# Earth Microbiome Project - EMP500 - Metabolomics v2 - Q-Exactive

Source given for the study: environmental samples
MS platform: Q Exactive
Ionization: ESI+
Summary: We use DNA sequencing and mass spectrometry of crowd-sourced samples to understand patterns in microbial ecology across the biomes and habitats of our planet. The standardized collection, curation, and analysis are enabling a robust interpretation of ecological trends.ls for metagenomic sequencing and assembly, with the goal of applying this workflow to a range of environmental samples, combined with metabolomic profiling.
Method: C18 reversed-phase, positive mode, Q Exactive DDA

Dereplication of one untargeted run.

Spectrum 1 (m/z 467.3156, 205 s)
95.086 | 66 "C7H11+"
107.086 | 69 "C8H11+"
119.086 | 70 "C9H11+"
121.101 | 57
133.101 | 58
145.101 | 80
159.117 | 64
161.133 | 43
173.132 | 52
185.132 | 55 "C14H17+"
187.148 | 100
199.148 | 75 "C15H19+"
201.164 | 41 "C15H21+"
205.159 | 51
-> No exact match. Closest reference: enoxolone, CC1(C(=O)O)CCC2(C)CCC3(C)C(=CC(=O)C4C5(C)CCC(O)C(C)(C)C5CCC43C)C2C1 ([M+H-H2O]+ 453.3363), shifted by +13.9793 (+O -H2). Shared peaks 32, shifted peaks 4. Ion formula C30H43O4+. Likely change: CH2 oxidized to a carbonyl. Treat the relationship as a lead only.

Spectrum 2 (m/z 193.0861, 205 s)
91.054 | 8 "C7H7+"
93.070 | 3
105.070 | 6 "C8H9+ (loss of C3H4O3)"
107.086 | 4
119.086 | 7 "C9H11+ (loss of C2H2O3)"
123.080 | 3
133.101 | 12
135.080 | 4 "C9H11O+ (loss of C2H2O2)"
147.080 | 26 "C10H11O+ (loss of CH2O2)"
147.117 | 11
151.112 | 3
175.075 | 100 "C11H11O2+ (loss of H2O)"
175.110 | 6
193.086 | 34 "C11H13O3+ precursor"
-> C11H13O3+; most likely C11H12O3 as [M+H]+. No structure assigned. (p = 0.82)

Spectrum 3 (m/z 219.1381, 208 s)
105.070 | 21 "C8H9+"
107.086 | 29 "C8H11+"
119.086 | 24 "C9H11+"
121.101 | 25
131.086 | 29
133.101 | 20
135.080 | 21 "C9H11O+ (loss of C5H8O)"
145.101 | 44
159.117 | 68
173.133 | 50
177.128 | 18 "C12H17O+ (loss of C2H2O)"
201.127 | 26 "C14H17O+ (loss of H2O)"
201.164 | 34
219.138 | 100 "C14H19O2+ precursor"
-> Ion formula C14H19O2+; adduct and structure open. (p = 1.00)

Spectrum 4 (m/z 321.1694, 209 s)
99.044 | 29 "C5H7O2+"
107.086 | 20 "C8H11+"
119.086 | 20 "C9H11+"
135.080 | 24 "C9H11O+"
145.101 | 23
151.075 | 20 "C9H11O2+"
159.117 | 21
173.096 | 24 "C12H13O+"
215.143 | 19 "C15H19O+"
233.117 | 30 "C14H17O3+ (loss of C4H8O2)"
257.154 | 23 "C17H21O2+ (loss of CH2O2 + H2O)"
285.149 | 22 "C18H21O3+ (loss of 2 H2O)"
303.159 | 33 "C18H23O4+ (loss of H2O)"
321.169 | 100 "C18H25O5+ precursor"
-> Ion formula C18H25O5+; adduct and structure open. (p = 0.97)

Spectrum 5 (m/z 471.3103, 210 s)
81.070 | 52 "C6H9+"
93.070 | 47 "C7H9+"
95.086 | 82 "C7H11+"
107.086 | 65 "C8H11+"
109.101 | 67 "C8H13+"
119.085 | 100 "C9H11+"
121.101 | 69
133.101 | 65
145.101 | 64
147.117 | 68
159.117 | 80
173.133 | 63
185.133 | 61 "C14H17+"
187.148 | 53
-> Ion formula probably C29H43O5+. (p = 0.50)

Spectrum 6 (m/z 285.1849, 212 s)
143.086 | 15 "C11H11+"
145.101 | 11
157.101 | 11
169.101 | 10 "C13H13+"
171.117 | 12
173.096 | 8 "C12H13O+"
183.117 | 13 "C14H15+"
185.132 | 11 "C14H17+"
191.106 | 8 "C12H15O2+ (loss of C7H10)"
197.132 | 10 "C15H17+ (loss of C4H8O2)"
225.164 | 22 "C17H21+ (loss of C2H4O2)"
239.179 | 9 "C18H23+ (loss of CH2O2)"
267.174 | 22 "C19H23O+ (loss of H2O)"
285.185 | 100 "C19H25O2+ precursor"
-> Ion formula C19H25O2+; adduct and structure open. (p = 0.96)

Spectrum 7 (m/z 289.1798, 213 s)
105.070 | 20 "C8H9+"
119.086 | 23 "C9H11+"
133.101 | 20
145.101 | 24
171.116 | 20
173.132 | 23
201.127 | 26 "C14H17O+ (loss of C4H8O2)"
211.148 | 24 "C16H19+ (loss of C2H6O3)"
225.164 | 20 "C17H21+ (loss of CH2O2 + H2O)"
243.138 | 20 "C16H19O2+ (loss of C2H6O)"
243.175 | 34 "C17H23O+ (loss of CH2O2)"
253.158 | 21 "C18H21O+ (loss of 2 H2O)"
271.169 | 53 "C18H23O2+ (loss of H2O)"
289.181 | 100 "C18H25O3+ precursor"
-> Ion formula C18H25O3+; adduct and structure open. (p = 0.99)

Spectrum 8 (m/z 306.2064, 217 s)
135.080 | 58 "C9H11O+"
171.117 | 100
173.133 | 9
189.030 | 40
189.127 | 8 "C13H17O+"
217.122 | 39 "C14H17O2+ (loss of C4H11NO)"
225.164 | 70 "C17H21+ (loss of CH7NO3)"
243.174 | 49 "C17H23O+ (loss of CH5NO2)"
261.185 | 9 "C17H25O2+ (loss of CH3NO)"
271.169 | 16 "C18H23O2+ (loss of H2O + NH3)"
288.163 | 10
288.197 | 11 "C18H26NO2+ (loss of H2O)"
289.180 | 59 "C18H25O3+ (loss of NH3)"
306.207 | 56 "C18H28NO3+ precursor"
-> Ion formula C18H28NO3+; adduct and structure open. (p = 1.00)

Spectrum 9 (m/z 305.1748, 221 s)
107.085 | 15 "C8H11+"
133.101 | 19
135.080 | 15 "C9H11O+"
159.117 | 16
171.117 | 21
185.132 | 15 "C14H17+"
199.148 | 18 "C15H19+"
227.143 | 30 "C16H19O+ (loss of C2H6O3)"
241.159 | 27 "C17H21O+ (loss of CH2O2 + H2O)"
245.154 | 22 "C16H21O2+ (loss of C2H4O2)"
259.169 | 24 "C17H23O2+ (loss of CH2O2)"
269.153 | 23
287.164 | 48 "C18H23O3+ (loss of H2O)"
305.175 | 100 "C18H25O4+ precursor"
-> Ion formula C18H25O4+; adduct and structure open. (p = 1.00)

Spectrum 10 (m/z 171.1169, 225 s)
128.062 | 3
129.070 | 3 "C10H9+ (loss of C3H6)"
141.070 | 4 "C11H9+ (loss of C2H6)"
143.086 | 16 "C11H11+ (loss of C2H4)"
155.085 | 3 "C12H11+ (loss of CH4)"
156.093 | 72 "C12H12+•"
171.117 | 100
-> Ion formula C13H15+; adduct and structure open. (p = 0.99)

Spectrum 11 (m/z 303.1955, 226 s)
95.085 | 10 "C7H11+"
97.065 | 100 "C6H9O+"
107.086 | 10 "C8H11+"
119.085 | 10 "C9H11+"
145.101 | 10
147.117 | 10
149.096 | 10 "C10H13O+"
159.117 | 11
161.133 | 13
171.117 | 10
257.153 | 11 "C17H21O2+ (loss of C2H6O)"
267.174 | 12 "C19H23O+ (loss of 2 H2O)"
285.185 | 25 "C19H25O2+ (loss of H2O)"
303.196 | 97 "C19H27O3+ precursor"
-> C19H27O3+; most likely C19H26O3 as [M+H]+. No structure assigned. (p = 0.95)

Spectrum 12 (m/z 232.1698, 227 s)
95.085 | 4 "C7H11+"
96.044 | 10 "C5H6NO+"
110.071 | 3
119.085 | 4 "C9H11+"
131.086 | 3
133.101 | 5
145.101 | 7
159.117 | 4
187.148 | 30
189.164 | 4 "C14H21+ (loss of HNCO)"
214.086 | 14
214.159 | 6 "C15H20N+ (loss of H2O)"
215.143 | 9 "C15H19O+ (loss of NH3)"
232.170 | 100 "C15H22NO+ precursor"
-> Ion formula C15H22NO+; adduct and structure open. (p = 1.00)

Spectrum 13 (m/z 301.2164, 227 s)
97.101 | 18 "C7H13+"
121.065 | 22 "C8H9O+"
131.086 | 20
145.101 | 20
147.080 | 15 "C10H11O+"
157.101 | 16
159.117 | 35
171.117 | 21
173.096 | 16 "C12H13O+"
241.159 | 15 "C17H21O+ (loss of C3H8O)"
255.174 | 16 "C18H23O+ (loss of C2H6O)"
283.169 | 31
283.206 | 27 "C20H27O+ (loss of H2O)"
301.216 | 100 "C20H29O2+ precursor"
-> Ion formula C20H29O2+; adduct and structure open. (p = 1.00)

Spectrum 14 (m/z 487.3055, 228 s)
81.070 | 70 "C6H9+"
95.086 | 99 "C7H11+"
107.086 | 88 "C8H11+"
109.101 | 76 "C8H13+"
119.086 | 96 "C9H11+"
121.101 | 89
133.101 | 99
145.101 | 90
147.117 | 85
159.117 | 100
173.133 | 99
185.133 | 89 "C14H17+"
187.148 | 88
487.306 | 81 "C29H43O6+ precursor"
-> Ion formula C29H43O6+; adduct and structure open. (p = 0.99)

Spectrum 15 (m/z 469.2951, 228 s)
95.086 | 66 "C7H11+"
107.086 | 69 "C8H11+"
119.086 | 82 "C9H11+"
121.101 | 65
133.101 | 68
145.101 | 67
159.117 | 80
171.117 | 59
173.133 | 73
185.132 | 64 "C14H17+"
405.279 | 58 "C28H37O2+ (loss of CH2O2 + H2O)"
423.289 | 56 "C28H39O3+ (loss of CH2O2)"
451.281 | 59
469.295 | 100 "C29H41O5+ precursor"
-> Ion formula C29H41O5+; adduct and structure open. (p = 1.00)

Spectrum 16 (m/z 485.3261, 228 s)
81.070 | 68 "C6H9+"
95.086 | 69 "C7H11+"
107.086 | 100 "C8H11+"
109.101 | 69 "C8H13+"
119.086 | 96 "C9H11+"
121.101 | 82
133.101 | 96
145.101 | 92
147.117 | 78
159.117 | 89
161.133 | 69
171.117 | 80
185.133 | 68 "C14H17+"
187.148 | 73
-> Ion formula C30H45O5+; adduct and structure open. (p = 1.00)

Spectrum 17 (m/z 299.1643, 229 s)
147.080 | 3
155.086 | 3
169.101 | 5 "C13H13+"
173.096 | 4
197.132 | 16 "C15H17+"
211.148 | 5 "C16H19+ (loss of C3H4O3)"
221.133 | 10 "C17H17+ (loss of C2H6O3)"
225.091 | 9 "C15H13O2+ (loss of C4H10O)"
235.149 | 4
239.143 | 100 "C17H19O+ (loss of C2H4O2)"
253.159 | 6 "C18H21O+ (loss of CH2O2)"
263.143 | 13 "C19H19O+ (loss of 2 H2O)"
281.154 | 56 "C19H21O2+ (loss of H2O)"
299.165 | 24 "C19H23O3+ precursor"
-> Ion formula C19H23O3+; adduct and structure open. (p = 1.00)

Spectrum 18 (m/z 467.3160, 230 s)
95.086 | 79 "C7H11+"
107.086 | 96 "C8H11+"
109.101 | 59 "C8H13+"
119.086 | 87 "C9H11+"
121.101 | 92
133.101 | 73
145.101 | 63
161.132 | 58
171.117 | 60
173.133 | 73
185.133 | 55 "C14H17+"
187.148 | 67
449.312 | 62
467.314 | 100 "C30H43O4+ precursor"
-> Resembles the [M+H-H2O]+ spectrum of enoxolone (CC1(C(=O)O)CCC2(C)CCC3(C)C(=CC(=O)C4C5(C)CCC(O)C(C)(C)C5CCC43C)C2C1, m/z 453.3363); the precursor differs by +O -H2. 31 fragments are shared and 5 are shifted. That gives C30H43O4+. Suggests CH2 oxidized to a carbonyl. The scaffold is a hypothesis.

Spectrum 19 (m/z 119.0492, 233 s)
65.039 | 7 "C5H5+ (loss of C3H2O)"
91.054 | 100 "C7H7+ (loss of CO)"
117.070 | 8
119.049 | 62 "C8H7O+ precursor"
-> Ion formula C8H7O+; adduct and structure open. (p = 1.00)

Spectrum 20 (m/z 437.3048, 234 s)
95.086 | 29 "C7H11+"
105.070 | 17 "C8H9+"
107.086 | 18 "C8H11+"
109.101 | 19 "C8H13+"
119.086 | 26 "C9H11+"
121.101 | 17
133.101 | 18
145.101 | 19
147.044 | 100 "C9H7O2+"
147.117 | 17
159.117 | 23
173.133 | 23
185.132 | 18 "C14H17+"
187.148 | 28
-> Ion formula C29H41O3+; adduct and structure open. (p = 1.00)

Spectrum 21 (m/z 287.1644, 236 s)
107.086 | 12 "C8H11+"
135.080 | 24 "C9H11O+"
145.101 | 13
157.101 | 14
161.096 | 20 "C11H13O+"
171.117 | 11
173.096 | 18 "C12H13O+"
185.096 | 15 "C13H13O+"
213.164 | 17 "C16H21+ (loss of C2H2O3)"
223.148 | 44 "C17H19+ (loss of CH2O2 + H2O)"
241.159 | 100 "C17H21O+ (loss of CH2O2)"
259.169 | 12 "C17H23O2+ (loss of CO)"
269.154 | 21 "C18H21O2+ (loss of H2O)"
287.165 | 56 "C18H23O3+ precursor"
-> Ion formula C18H23O3+; adduct and structure open. (p = 0.99)

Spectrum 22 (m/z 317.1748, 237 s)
95.085 | 10 "C7H11+"
107.086 | 9 "C8H11+"
119.086 | 9 "C9H11+"
131.085 | 9
133.101 | 9
145.101 | 14
159.117 | 9
173.133 | 13
239.143 | 8 "C17H19O+ (loss of C2H6O3)"
257.154 | 24 "C17H21O2+ (loss of C2H4O2)"
271.169 | 10 "C18H23O2+ (loss of CH2O2)"
299.165 | 16 "C19H23O3+ (loss of H2O)"
299.201 | 12
317.174 | 100 "C19H25O4+ precursor"
-> Ion formula C19H25O4+; adduct and structure open. (p = 0.99)

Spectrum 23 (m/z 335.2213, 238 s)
81.070 | 64 "C6H9+"
93.070 | 50 "C7H9+"
95.086 | 54 "C7H11+"
107.086 | 64 "C8H11+"
109.065 | 41 "C7H9O+"
109.101 | 100 "C8H13+"
119.086 | 52 "C9H11+"
121.101 | 64
133.101 | 54
135.080 | 45 "C9H11O+"
147.117 | 43
299.201 | 46 "C20H27O2+ (loss of 2 H2O)"
317.211 | 68 "C20H29O3+ (loss of H2O)"
335.222 | 96 "C20H31O4+ precursor"
-> Ion formula C20H31O4+; adduct and structure open. (p = 1.00)

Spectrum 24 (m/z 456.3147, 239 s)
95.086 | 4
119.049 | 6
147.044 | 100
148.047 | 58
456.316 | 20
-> No annotation.

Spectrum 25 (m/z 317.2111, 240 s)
95.086 | 36 "C7H11+"
107.085 | 34 "C8H11+"
119.085 | 33 "C9H11+"
131.085 | 28
133.101 | 37
159.117 | 31
173.133 | 50
211.148 | 28 "C16H19+"
257.154 | 33 "C17H21O2+ (loss of C3H8O)"
271.169 | 72 "C18H23O2+ (loss of C2H6O)"
299.102 | 30
299.164 | 37
299.201 | 47 "C20H27O2+ (loss of H2O)"
317.212 | 100 "C20H29O3+ precursor"
-> Ion formula C20H29O3+; adduct and structure open. (p = 1.00) Co-elutes with 23, which gives this ion as a fragment: possibly formed in the source.

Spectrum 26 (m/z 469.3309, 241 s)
81.070 | 59 "C6H9+"
95.085 | 90 "C7H11+"
107.086 | 89 "C8H11+"
109.101 | 86 "C8H13+"
119.086 | 88 "C9H11+"
121.101 | 87
133.101 | 100
145.101 | 73
147.117 | 70
159.117 | 83
161.132 | 70
173.132 | 65
187.148 | 59
469.327 | 77 "C30H45O4+ precursor"
-> C30H44O4, [M+H]+: CC1(C(=O)O)CCC2(C)CCC3(C)C(=C2C1)CC(=O)C1C2(C)CCC(=O)C(C)(C)C2CCC13C or an isomer (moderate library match).

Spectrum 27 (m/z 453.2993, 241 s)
81.070 | 59 "C6H9+"
95.085 | 85 "C7H11+"
107.086 | 99 "C8H11+"
109.101 | 73 "C8H13+"
119.085 | 99 "C9H11+"
121.101 | 91
133.101 | 87
145.101 | 72
147.117 | 75
159.117 | 100
161.132 | 56
173.133 | 67
187.148 | 79
435.287 | 58
-> Level 3: related to the [M+H]+ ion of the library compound, CC1(C(=O)O)CCC2(C)CCC3(C)C(=C2C1)CC(=O)C1C2(C)CCC(=O)C(C)(C)C2CCC13C, with -CH4 (-16.0313 Da). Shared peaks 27, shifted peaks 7. So [M+H]+ of C29H40O4. The formula is firmer than the structure.

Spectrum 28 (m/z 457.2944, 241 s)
95.086 | 71 "C7H11+"
107.086 | 75 "C8H11+"
109.101 | 49 "C8H13+"
119.086 | 54 "C9H11+"
121.101 | 48
133.101 | 50
135.117 | 40
145.101 | 43
147.044 | 100 "C9H7O2+"
147.117 | 45
148.047 | 57
159.117 | 44
173.132 | 43
185.133 | 45 "C14H17+"
-> C28H41O5+; most likely C28H40O5 as [M+H]+. No structure assigned. (p = 0.79)

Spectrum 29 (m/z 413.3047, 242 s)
69.070 | 48 "C5H9+"
81.070 | 63 "C6H9+"
95.086 | 100 "C7H11+"
107.086 | 69 "C8H11+"
109.101 | 94 "C8H13+"
119.085 | 49 "C9H11+"
121.101 | 52
133.101 | 57
145.101 | 47
147.117 | 49
159.117 | 59
301.179 | 50 "C19H25O3+"
395.302 | 72
413.306 | 86 "C27H41O3+ precursor"
-> Ion formula C27H41O3+; adduct and structure open. (p = 0.99)

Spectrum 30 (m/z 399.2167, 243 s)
107.086 | 21 "C8H11+"
109.101 | 43 "C8H13+"
135.080 | 4
137.096 | 6 "C9H13O+"
149.060 | 30 "C9H9O2+"
153.091 | 10 "C9H13O2+"
155.107 | 6 "C9H15O2+"
173.096 | 5 "C12H13O+"
187.112 | 5 "C13H15O+"
215.107 | 100 "C14H15O2+"
245.117 | 22 "C15H17O3+"
335.200 | 6 "C23H27O2+ (loss of CH2O2 + H2O)"
381.205 | 9 "C24H29O4+ (loss of H2O)"
399.216 | 70 "C24H31O5+ precursor"
-> Ion formula C24H31O5+; adduct and structure open. (p = 1.00)

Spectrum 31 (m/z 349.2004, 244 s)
81.070 | 16 "C6H9+"
93.070 | 20 "C7H9+"
95.085 | 20 "C7H11+"
99.044 | 18 "C5H7O2+"
107.086 | 19 "C8H11+"
109.065 | 17 "C7H9O+"
119.086 | 18 "C9H11+"
123.080 | 18 "C8H11O+"
135.080 | 18 "C9H11O+"
145.101 | 17
149.096 | 16 "C10H13O+"
313.180 | 18 "C20H25O3+ (loss of 2 H2O)"
331.190 | 22 "C20H27O4+ (loss of H2O)"
349.200 | 100 "C20H29O5+ precursor"
-> Ion formula probably C20H29O5+. (p = 0.64)

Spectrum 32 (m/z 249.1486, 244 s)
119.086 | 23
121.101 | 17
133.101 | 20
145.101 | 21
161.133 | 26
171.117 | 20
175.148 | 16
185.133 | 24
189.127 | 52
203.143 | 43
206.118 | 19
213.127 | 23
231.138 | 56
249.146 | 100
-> No confident match or formula.

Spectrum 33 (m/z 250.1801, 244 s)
69.034 | 17 "C4H5O+"
86.060 | 49 "C4H8NO+"
119.086 | 12 "C9H11+"
133.101 | 14
145.101 | 10
147.117 | 7
171.117 | 8
173.096 | 6 "C12H13O+ (loss of C3H11NO)"
173.132 | 18
187.148 | 25
197.132 | 18 "C15H17+ (loss of 2 H2O + NH3)"
215.143 | 33 "C15H19O+ (loss of H2O + NH3)"
232.170 | 20 "C15H22NO+ (loss of H2O)"
250.180 | 100 "C15H24NO2+ precursor"
-> Ion formula C15H24NO2+; adduct and structure open. (p = 1.00)
